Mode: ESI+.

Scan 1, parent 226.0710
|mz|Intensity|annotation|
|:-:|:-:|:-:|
|108.0802|12|C7H10N+|
|110.0595|13|C6H8NO+|
|134.0596|14|C8H8NO+ (loss of C2H4O4)|
|136.0753|80|C8H10NO+ (loss of C2H2O4)|
|139.0022|15||
|152.0702|100|C8H10NO2+ (loss of C2H2O3)|
|154.0859|14|C8H12NO2+ (loss of C2O3)|
|162.0546|12|C9H8NO2+ (loss of CH2O2 + H2O)|
|180.0652|58|C9H10NO3+ (loss of CH2O2)|
|182.0808|22|C9H12NO3+ (loss of CO2)|
Assignment: Ion C10H12NO5+, likely [M+H]+ of C10H11NO5; structure open. Estimated probability 0.90. Retention time: 291 s.

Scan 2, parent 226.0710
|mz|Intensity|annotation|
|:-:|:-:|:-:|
|108.0803|12|C7H10N+|
|110.0596|14|C6H8NO+|
|134.0597|14|C8H8NO+ (loss of C2H4O4)|
|136.0753|71|C8H10NO+ (loss of C2H2O4)|
|139.0021|15||
|140.0702|15|C7H10NO2+ (loss of C3H2O3)|
|152.0702|100|C8H10NO2+ (loss of C2H2O3)|
|154.0857|13|C8H12NO2+ (loss of C2O3)|
|180.0653|60|C9H10NO3+ (loss of CH2O2)|
|182.0810|19|C9H12NO3+ (loss of CO2)|
Assignment: Ion C10H12NO5+, likely [M+H]+ of C10H11NO5; structure open. Estimated probability 0.90. Retention time: 294 s.

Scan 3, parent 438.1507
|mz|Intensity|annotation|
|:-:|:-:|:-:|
|84.0438|17|C4H6NO+|
|135.0433|9|C8H7O2+|
|139.0385|16|C7H7O3+|
|152.0702|100|C8H10NO2+|
|163.0391|8|C9H7O3+|
|167.0810|8|C8H11N2O2+|
|181.0491|66|C9H9O4+|
|195.0758|17|C9H11N2O3+|
|198.0757|50|C9H12NO4+|
|263.1036|11|C16H13N3O+•|
Assignment: Ion formula C19H24N3O9+; adduct and structure open. Estimated probability 0.99. Retention time: 294 s.

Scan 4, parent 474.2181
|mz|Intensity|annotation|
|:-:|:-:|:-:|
|85.0643|8|C5H9O+|
|97.0278|12|C5H5O2+|
|103.0749|42|C5H11O2+|
|115.0385|8|C5H7O3+|
|117.0905|12|C6H13O2+|
|127.0749|24|C7H11O2+|
|131.0698|35|C6H11O3+|
|145.0854|38|C7H13O3+|
|163.0961|100|C7H15O4+|
|345.1305|57||
Assignment: Ion C18H36NO13+, likely [M+NH4]+ of C18H32O13; structure open. Estimated probability 0.97. Retention time: 304 s.

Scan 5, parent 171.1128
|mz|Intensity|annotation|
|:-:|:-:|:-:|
|84.0805|10|C5H10N+ (loss of C3H5NO2)|
|93.0168|4||
|101.0704|100|C4H9N2O+ (loss of C4H6O)|
|113.0705|6|C5H9N2O+ (loss of C3H6O)|
|153.1017|34|C8H13N2O+ (loss of H2O)|
|171.1123|16|precursor|
Assignment: Ion formula C8H15N2O2+; adduct and structure open. Estimated probability 1.00. Retention time: 314 s.

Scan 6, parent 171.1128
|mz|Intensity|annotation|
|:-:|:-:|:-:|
|84.0805|8|C5H10N+ (loss of C3H5NO2)|
|101.0704|100|C4H9N2O+ (loss of C4H6O)|
|113.0701|5|C5H9N2O+ (loss of C3H6O)|
|127.0859|5|C6H11N2O+ (loss of C2H4O)|
|153.1018|31|C8H13N2O+ (loss of H2O)|
|171.1118|12|precursor|
Assignment: Ion formula C8H15N2O2+; adduct and structure open. Estimated probability 1.00. Retention time: 317 s.

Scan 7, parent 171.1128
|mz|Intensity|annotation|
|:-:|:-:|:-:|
|84.0803|11|C5H10N+ (loss of C3H5NO2)|
|101.0704|100|C4H9N2O+ (loss of C4H6O)|
|111.0445|4||
|153.1018|29|C8H13N2O+ (loss of H2O)|
|165.0969|4||
|171.1124|18|precursor|
Assignment: Ion formula C8H15N2O2+; adduct and structure open. Estimated probability 1.00. Retention time: 321 s.

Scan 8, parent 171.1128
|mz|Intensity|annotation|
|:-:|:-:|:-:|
|84.0435|4|C4H6NO+ (loss of C4H9NO)|
|84.0802|8|C5H10N+ (loss of C3H5NO2)|
|101.0705|100|C4H9N2O+ (loss of C4H6O)|
|111.0431|7|C6H7O2+ (loss of C2H8N2)|
|113.0709|5|C5H9N2O+ (loss of C3H6O)|
|153.1019|33|C8H13N2O+ (loss of H2O)|
|171.1124|15|precursor|
Assignment: Ion formula C8H15N2O2+; adduct and structure open. Estimated probability 1.00. Retention time: 324 s.

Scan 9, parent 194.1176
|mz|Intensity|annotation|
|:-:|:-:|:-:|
|91.0538|11|C7H7+|
|93.0331|12|C6H5O+|
|110.0360|8||
|111.0436|100|C6H7O2+ (loss of C5H9N)|
|117.0341|9||
|125.0592|55|C7H9O2+ (loss of C4H7N)|
|135.0438|7|C8H7O2+ (loss of C3H9N)|
|145.0283|10||
|149.0589|8|C9H9O2+ (loss of C2H7N)|
|153.0544|33||
Assignment: Ion formula C11H16NO2+; adduct and structure open. Estimated probability 0.99. Retention time: 325 s.

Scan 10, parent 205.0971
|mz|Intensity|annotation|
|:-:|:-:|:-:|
|118.0646|58|C8H8N+ (piece *c1c[nH]c2ccccc12)|
|130.0648|5|C9H8N+ indolylmethyl (quinolinium)|
|132.0801|12|C9H10N+ (piece *Cc1c[nH]c2ccccc12)|
|142.0650|7|C10H8N+ (loss of CH5NO2)|
|143.0723|10||
|144.0805|26|C10H10N+ (loss of CH3NO2)|
|145.0642|4||
|146.0596|100|C9H8NO+ (loss of C2H5NO)|
|159.0917|11|C10H11N2+ tryptophan immonium|
|170.0597|17|C11H8NO+ (loss of H2O + NH3)|
Assignment: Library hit: Tryptophan; C11H12N2O2; [M+H]+; NC(Cc1c[nH]c2ccccc12)C(=O)O. Retention time: 325 s.

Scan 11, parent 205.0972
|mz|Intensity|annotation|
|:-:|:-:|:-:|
|117.0695|5|C9H9+ (loss of C2H4N2O2)|
|118.0648|63|C8H8N+ (piece *c1c[nH]c2ccccc12)|
|132.0805|14|C9H10N+ (piece *Cc1c[nH]c2ccccc12)|
|142.0650|7|C10H8N+ (loss of CH5NO2)|
|143.0728|10|C10H9N+•|
|144.0806|28|C10H10N+ (loss of CH3NO2)|
|146.0599|100|C9H8NO+ (loss of C2H5NO)|
|159.0917|8|C10H11N2+ tryptophan immonium|
|170.0600|14|C11H8NO+ (loss of H2O + NH3)|
|188.0706|7|C11H10NO2+ (loss of NH3)|
Assignment: C11H12N2O2, seen as [M+H]+. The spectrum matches Tryptophan, c1ccc2[nH]cc(CC(N)C(=O)O)c2c1 (MSI level 2). Retention time: 329 s.

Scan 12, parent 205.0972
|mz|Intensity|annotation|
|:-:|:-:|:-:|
|118.0647|59|C8H8N+ (piece *c1c[nH]c2ccccc12)|
|130.0648|4|C9H8N+ indolylmethyl (quinolinium)|
|132.0804|13|C9H10N+ (piece *Cc1c[nH]c2ccccc12)|
|142.0648|7|C10H8N+ (loss of CH5NO2)|
|143.0726|10||
|144.0805|27|C10H10N+ (loss of CH3NO2)|
|146.0598|100|C9H8NO+ (loss of C2H5NO)|
|159.0914|8|C10H11N2+ tryptophan immonium|
|170.0598|14|C11H8NO+ (loss of H2O + NH3)|
|188.0703|8|C11H10NO2+ (loss of NH3)|
Assignment: Neutral formula C11H12N2O2 ([M+H]+); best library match Tryptophan, SMILES NC(Cc1c[nH]c2ccccc12)C(=O)O. Retention time: 332 s.

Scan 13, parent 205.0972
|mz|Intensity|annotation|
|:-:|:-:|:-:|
|118.0647|60|C8H8N+ (piece *c1c[nH]c2ccccc12)|
|130.0647|4|C9H8N+ indolylmethyl (quinolinium)|
|132.0803|13|C9H10N+ (piece *Cc1c[nH]c2ccccc12)|
|142.0647|7|C10H8N+ (loss of CH5NO2)|
|143.0726|10|C10H9N+•|
|144.0804|26|C10H10N+ (loss of CH3NO2)|
|146.0597|100|C9H8NO+ (loss of C2H5NO)|
|159.0913|9|C10H11N2+ tryptophan immonium|
|170.0597|13|C11H8NO+ (loss of H2O + NH3)|
|188.0702|7|C11H10NO2+ (loss of NH3)|
Assignment: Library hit: Tryptophan; C11H12N2O2; [M+H]+; NC(Cc1c[nH]c2ccccc12)C(=O)O. Retention time: 335 s.

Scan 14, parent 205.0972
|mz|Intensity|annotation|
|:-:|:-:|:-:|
|118.0646|59|C8H8N+ (piece *c1c[nH]c2ccccc12)|
|130.0646|4|C9H8N+ indolylmethyl (quinolinium)|
|132.0802|13|C9H10N+ (piece *Cc1c[nH]c2ccccc12)|
|142.0646|7|C10H8N+ (loss of CH5NO2)|
|143.0724|10||
|144.0803|26|C10H10N+ (loss of CH3NO2)|
|146.0596|100|C9H8NO+ (loss of C2H5NO)|
|159.0912|9|C10H11N2+ tryptophan immonium|
|170.0596|14|C11H8NO+ (loss of H2O + NH3)|
|188.0701|8|C11H10NO2+ (loss of NH3)|
Assignment: Tryptophan, C11H12N2O2, [M+H]+, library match (level 2). SMILES NC(Cc1c[nH]c2ccccc12)C(=O)O. Retention time: 339 s.

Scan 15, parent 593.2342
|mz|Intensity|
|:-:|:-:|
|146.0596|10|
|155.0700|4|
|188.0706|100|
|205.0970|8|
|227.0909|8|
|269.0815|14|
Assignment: Unknown. Retention time: 345 s.

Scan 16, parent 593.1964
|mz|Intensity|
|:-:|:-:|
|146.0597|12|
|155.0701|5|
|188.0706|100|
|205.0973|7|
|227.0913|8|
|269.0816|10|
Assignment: No confident match or formula. Retention time: 345 s.

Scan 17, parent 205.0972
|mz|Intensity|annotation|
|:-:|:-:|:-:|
|118.0652|61|C8H8N+ (piece *c1c[nH]c2ccccc12)|
|130.0652|4|C9H8N+ indolylmethyl (quinolinium)|
|132.0809|13|C9H10N+ (piece *Cc1c[nH]c2ccccc12)|
|142.0653|7|C10H8N+ (loss of CH5NO2)|
|143.0731|10|C10H9N+•|
|144.0810|26|C10H10N+ (loss of CH3NO2)|
|146.0602|100|C9H8NO+ (loss of C2H5NO)|
|159.0919|8|C10H11N2+ tryptophan immonium|
|170.0602|14|C11H8NO+ (loss of H2O + NH3)|
|188.0709|7|C11H10NO2+ (loss of NH3)|
Assignment: [M+H]+, C11H12N2O2, NC(Cc1c[nH]c2ccccc12)C(=O)O, Tryptophan [level 2]. Retention time: 345 s.

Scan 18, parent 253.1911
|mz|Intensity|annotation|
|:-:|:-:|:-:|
|81.0695|6|C6H9+|
|104.1221|4||
|114.0550|7|C5H8NO2+|
|123.1163|80|C9H15+|
|180.1016|100|C10H14NO2+ (loss of C4H11N)|
|199.1964|5||
|253.1910|18|precursor|
Assignment: Ion C14H25N2O2+, likely [M+H]+ of C14H24N2O2; structure open. Estimated probability 0.93. Retention time: 350 s.
Chance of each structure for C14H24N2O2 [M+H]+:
- 0.34 CC1CC(=O)N(C2CC(C)(C)NC(C)(C)C2)C1=O
- 0.15 1-(2,2,6,6-tetramethylpiperidin-4-yl)piperidine-2,6-dione, CC1(C)CC(N2C(=O)CCCC2=O)CC(C)(C)N1
- 0.51 other

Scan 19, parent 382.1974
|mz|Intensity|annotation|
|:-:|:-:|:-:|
|86.0960|100|C5H12N+|
|135.0444|6|C8H7O2+|
|136.0753|8|C8H10NO+|
|139.0382|9|C7H7O3+|
|152.0702|40|C8H10NO2+|
|157.1332|82|C8H17N2O+|
|181.0490|25|C9H9O4+|
|192.1015|12|C11H14NO2+|
|198.0761|21|C9H12NO4+|
|252.7578|6||
Assignment: Ion C18H28N3O6+, likely [M+H]+ of C18H27N3O6; structure open. Estimated probability 1.00. Retention time: 378 s.

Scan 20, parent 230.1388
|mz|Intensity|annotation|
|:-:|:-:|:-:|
|81.0333|8|C5H5O+|
|81.0692|12|C6H9+|
|84.0807|4||
|90.0547|5|C3H8NO2+|
|93.0696|5|C7H9+|
|95.0851|100|C7H11+|
|123.0799|34|C8H11O+|
|197.2472|4||
|208.0979|5||
Assignment: Ion formula C11H20NO4+; adduct and structure open. Likely class: Carboxylic acids and derivatives. Estimated probability 0.98. Retention time: 389 s.

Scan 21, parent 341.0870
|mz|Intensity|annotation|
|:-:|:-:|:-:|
|133.1387|4||
|137.0595|11|C8H9O2+|
|175.0747|5|C11H11O2+|
|179.0335|100|C9H7O4+|
|187.0741|10|C12H11O2+|
|219.0811|6||
|248.0847|5||
Assignment: Ion C15H17O9+, likely [M+H]+ of C15H16O9; structure open. Estimated probability 0.98. Retention time: 408 s.
Chance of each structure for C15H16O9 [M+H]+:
- 0.30 Esculin, O=c1ccc2cc(OC3OC(CO)C(O)C(O)C3O)c(O)cc2o1
- 0.05 Daphnin, O=c1ccc2ccc(OC3OC(CO)C(O)C(O)C3O)c(O)c2o1
- 0.03 Cichoriin, O=c1ccc2cc(O)c(OC3OC(CO)C(O)C(O)C3O)cc2o1
- 0.62 other

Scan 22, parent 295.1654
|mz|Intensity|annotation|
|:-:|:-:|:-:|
|91.0537|8|C7H7+|
|119.0485|14|C8H7O+|
|136.0753|100|C8H10NO+|
Assignment: H-Tyr-Leu-OH, CC(C)CC(NC(=O)C(N)Cc1ccc(O)cc1)C(=O)O or a close isomer (C15H22N2O4, [M+H]+). Likely class: Carboxylic acids and derivatives. Estimated probability 0.95. Retention time: 411 s.
Chance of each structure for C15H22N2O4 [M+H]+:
- 0.40 H-Tyr-Leu-OH, CC(C)CC(NC(=O)C(N)Cc1ccc(O)cc1)C(=O)O
- 0.09 H-Tyr-Ile-OH, CCC(C)C(NC(=O)C(N)Cc1ccc(O)cc1)C(=O)O
- 0.51 other

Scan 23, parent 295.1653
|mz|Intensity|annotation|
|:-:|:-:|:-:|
|86.0959|5|C5H12N+|
|91.0537|7|C7H7+|
|119.0486|14|C8H7O+|
|136.0753|100|C8H10NO+|
Assignment: H-Tyr-Leu-OH, CC(C)CC(NC(=O)C(N)Cc1ccc(O)cc1)C(=O)O or a close isomer (C15H22N2O4, [M+H]+). Likely class: Carboxylic acids and derivatives. Estimated probability 0.95. Retention time: 414 s.
Chance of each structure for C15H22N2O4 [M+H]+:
- 0.40 H-Tyr-Leu-OH, CC(C)CC(NC(=O)C(N)Cc1ccc(O)cc1)C(=O)O
- 0.09 H-Tyr-Ile-OH, CCC(C)C(NC(=O)C(N)Cc1ccc(O)cc1)C(=O)O
- 0.51 other

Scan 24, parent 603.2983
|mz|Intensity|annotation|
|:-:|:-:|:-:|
|86.0960|31|C5H12N+|
|184.0712|13|C7H10N3O3+|
|185.0555|7||
|199.1799|8|C11H23N2O+|
|202.0821|27|C7H12N3O4+|
|230.0772|100|C8H12N3O5+|
|284.1241|18|C12H18N3O5+|
|308.1249|7||
|326.1351|10||
|343.1619|39|C16H25NO7+•|
Assignment: Ion C25H43N6O11+, likely [M+H]+ of C25H42N6O11; structure open. Estimated probability 0.99. Retention time: 430 s.

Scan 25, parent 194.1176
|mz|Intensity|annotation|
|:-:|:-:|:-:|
|89.0381|38|C7H5+|
|103.0536|4||
|117.0330|100|C8H5O+ (loss of C3H11NO)|
|134.0358|20|C8H6O2+•|
|135.0436|17|C8H7O2+ (loss of C3H9N)|
|145.0280|73||
|149.0593|48|C9H9O2+ (loss of C2H7N)|
|162.0305|4||
|163.0386|13||
|177.0543|14||
Assignment: Ion formula C11H16NO2+; adduct and structure open. Estimated probability 0.99. Retention time: 436 s.

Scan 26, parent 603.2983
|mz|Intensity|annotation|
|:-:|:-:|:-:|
|86.0959|26|C5H12N+|
|184.0711|12|C7H10N3O3+|
|199.1802|9|C11H23N2O+|
|202.0818|30|C7H12N3O4+|
|230.0770|100|C8H12N3O5+|
|261.1443|7||
|284.1241|18||
|325.1526|6||
|326.1357|11||
|343.1619|38|C16H25NO7+•|
Assignment: Ion C25H43N6O11+, likely [M+H]+ of C25H42N6O11; structure open. Estimated probability 0.99. Retention time: 436 s.

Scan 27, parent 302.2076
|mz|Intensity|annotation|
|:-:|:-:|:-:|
|86.0959|40|C5H12N+|
|100.0756|5|C5H10NO+|
|132.1012|9|C6H14NO2+|
|143.1174|100|C7H15N2O+|
|157.1335|12|C8H17N2O+|
|257.9565|3||
|285.2820|3||
Assignment: Ion C14H28N3O4+, likely [M+H]+ of C14H27N3O4; structure open. Estimated probability 0.96. Retention time: 440 s.
Chance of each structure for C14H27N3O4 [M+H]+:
- 0.09 Ala-Val-Leu, CC(C)CC(NC(=O)C(NC(=O)C(C)N)C(C)C)C(=O)O
- 0.06 Ala-Val-Ile, CCC(C)C(NC(=O)C(NC(=O)C(C)N)C(C)C)C(=O)O
- 0.85 other

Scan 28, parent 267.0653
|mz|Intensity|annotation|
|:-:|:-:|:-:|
|141.0694|2||
|157.0641|6||
|165.0692|3|C13H9+|
|183.0804|2|C13H11O+ (loss of C3O3)|
|185.0592|2|C12H9O2+ (loss of C4H2O2)|
|197.0588|1|C13H9O2+ (loss of C3H2O2)|
|211.0749|2|C14H11O2+ (loss of C2O2)|
|213.0542|10|C13H9O3+ (loss of C3H2O)|
|239.0698|30|C15H11O3+ (loss of CO)|
|267.0649|100|precursor|
Assignment: Ion formula C16H11O4+; adduct and structure open. Estimated probability 1.00. Retention time: 443 s.

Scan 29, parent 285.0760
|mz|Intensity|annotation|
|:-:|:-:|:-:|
|88.1209|5||
|178.8478|4||
|179.1140|4||
|195.0919|5||
|239.0699|4|C15H11O3+ (loss of CH2O2)|
|242.0571|14|C14H10O4+•|
|270.0524|29|C15H10O5+•|
|285.0755|100|precursor|
Assignment: Ion C16H13O5+, likely [M+H]+ of C16H12O5; structure open. Estimated probability 0.95. Retention time: 450 s.

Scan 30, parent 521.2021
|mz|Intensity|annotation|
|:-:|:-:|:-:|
|94.9871|5||
|103.0540|9|C8H7+|
|131.0487|100|C9H7O+|
|137.0588|6|C8H9O2+|
|161.0598|11|C10H9O2+|
|163.0750|22|C10H11O2+|
|272.2440|5||
|276.2616|5||
|313.9464|5||
Assignment: Ion formula C26H33O11+; adduct and structure open. Estimated probability 1.00. Retention time: 455 s.

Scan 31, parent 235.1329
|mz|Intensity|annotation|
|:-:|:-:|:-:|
|105.0694|25|C8H9+|
|117.0695|25|C9H9+|
|131.0852|40|C10H11+|
|143.0852|32|C11H11+ (loss of C3H8O3)|
|145.1009|100|C11H13+ (loss of C3H6O3)|
|156.0931|29|C12H12+•|
|157.1010|41|C12H13+ (loss of C2H6O3)|
|159.1165|41|C12H15+ (loss of C2H4O3)|
|173.1323|36|C13H17+ (loss of CH2O3)|
|187.1116|76|C13H15O+ (loss of CH4O2)|
Assignment: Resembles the [M+H-H2O]+ spectrum of a known compound (C=C1C(=O)OC2C1CCC(C)C(CCC(=O)O)C2(C)O, m/z 265.1434); the precursor differs by -CH2O. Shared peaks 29, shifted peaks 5. That gives C14H19O3+. Treat the relationship as a lead only. Retention time: 461 s.

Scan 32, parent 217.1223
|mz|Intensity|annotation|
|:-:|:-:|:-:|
|105.0695|14|C8H9+|
|117.0695|11|C9H9+|
|129.0695|11|C10H9+ (loss of C4H8O2)|
|130.0773|17|C10H10+•|
|142.0773|13|C11H10+•|
|143.0851|24|C11H11+ (loss of C3H6O2)|
|145.1008|100|C11H13+ (loss of C3H4O2)|
|156.0930|55|C12H12+•|
|157.1009|20|C12H13+ (loss of C2H4O2)|
|171.1166|37|C13H15+ (loss of CH2O2)|
Assignment: Ion formula C14H17O2+; adduct and structure open. Estimated probability 1.00. Retention time: 462 s.

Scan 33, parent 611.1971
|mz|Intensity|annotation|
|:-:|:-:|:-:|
|121.0279|100|C7H5O2+|
|123.8400|4||
|256.8322|5||
|269.0795|4||
|287.0544|14|C15H11O6+|
|287.0907|10|C16H15O5+|
|478.4002|4||
|532.5084|4||
Assignment: Ion formula C28H35O15+; adduct and structure open. Estimated probability 0.98. Retention time: 464 s.

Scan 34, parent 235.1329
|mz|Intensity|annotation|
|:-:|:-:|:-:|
|105.0695|24|C8H9+|
|131.0852|38|C10H11+|
|143.0852|29|C11H11+ (loss of C3H8O3)|
|145.1008|100|C11H13+ (loss of C3H6O3)|
|156.0931|32|C12H12+•|
|157.1009|43|C12H13+ (loss of C2H6O3)|
|159.1165|41|C12H15+ (loss of C2H4O3)|
|171.1166|29|C13H15+ (loss of CH2O2 + H2O)|
|173.1321|33|C13H17+ (loss of CH2O3)|
|187.1115|53|C13H15O+ (loss of CH4O2)|
Assignment: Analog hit: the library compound | C=C1C(=O)OC2C1CCC(C)C(CCC(=O)O)C2(C)O | [M+H-H2O]+ | delta -30.0106 | -CH2O. (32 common, 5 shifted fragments) That gives C14H19O3+. The scaffold is a hypothesis. Retention time: 464 s.

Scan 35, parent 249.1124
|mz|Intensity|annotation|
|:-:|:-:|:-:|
|105.0695|12|C8H9+|
|117.0694|17|C9H9+|
|129.0696|8|C10H9+|
|130.0773|18|C10H10+•|
|142.0773|15|C11H10+•|
|143.0854|7|C11H11+|
|145.1007|100|C11H13+|
|157.1009|44|C12H13+ (loss of C2H4O4)|
|159.1166|11|C12H15+ (loss of C2H2O4)|
|185.0959|31|C13H13O+ (loss of CH2O2 + H2O)|
Assignment: Ion C14H17O4+, likely [M+H]+ of C14H16O4; structure open. Estimated probability 0.72. Retention time: 464 s.

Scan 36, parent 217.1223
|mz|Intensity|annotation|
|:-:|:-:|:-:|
|105.0694|14|C8H9+|
|128.0615|9||
|129.0693|15|C10H9+ (loss of C4H8O2)|
|130.0771|13|C10H10+•|
|142.0773|14|C11H10+•|
|143.0851|25|C11H11+ (loss of C3H6O2)|
|145.1007|100|C11H13+ (loss of C3H4O2)|
|156.0929|55|C12H12+•|
|157.1009|26|C12H13+ (loss of C2H4O2)|
|171.1164|39|C13H15+ (loss of CH2O2)|
Assignment: Ion formula C14H17O2+; adduct and structure open. Estimated probability 1.00. Retention time: 466 s.

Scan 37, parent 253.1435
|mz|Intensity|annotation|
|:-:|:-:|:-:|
|131.0851|11|C10H11+|
|143.0854|11|C11H11+|
|145.1010|51|C11H13+|
|157.1009|15|C12H13+ (loss of C2H8O4)|
|159.1167|13|C12H15+ (loss of C2H6O4)|
|163.1117|100|C11H15O+ (loss of C3H6O3)|
|171.1168|22|C13H15+ (loss of CH6O4)|
|173.1326|15|C13H17+ (loss of CH4O4)|
|187.1121|15|C13H15O+ (loss of CH6O3)|
|205.1223|13|C13H17O2+ (loss of CH4O2)|
Assignment: Ion C14H21O4+, likely [M+H]+ of C14H20O4; structure open. Estimated probability 0.77. Retention time: 466 s.

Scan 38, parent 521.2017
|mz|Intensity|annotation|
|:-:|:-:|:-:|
|103.0537|9|C8H7+|
|131.0485|100|C9H7O+|
|133.0645|5|C9H9O+|
|137.0593|5|C8H9O2+|
|161.0591|10|C10H9O2+|
|163.0749|21|C10H11O2+|
Assignment: Ion formula C26H33O11+; adduct and structure open. Estimated probability 1.00. Retention time: 466 s.

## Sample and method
Source: Sorghum bicolor
Mass spectrometer: Orbitrap Fusion
Preparation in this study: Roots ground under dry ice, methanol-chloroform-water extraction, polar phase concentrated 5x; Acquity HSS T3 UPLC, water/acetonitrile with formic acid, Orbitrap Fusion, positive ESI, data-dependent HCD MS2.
Sample metadata: material: root; method: HSS T3 reversed-phase LC, positive ESI, Orbitrap Fusion; strain: accession PI29
Data set: Sorghum Root Metabolomics
Tags: Sorghum, root, plant
Accession: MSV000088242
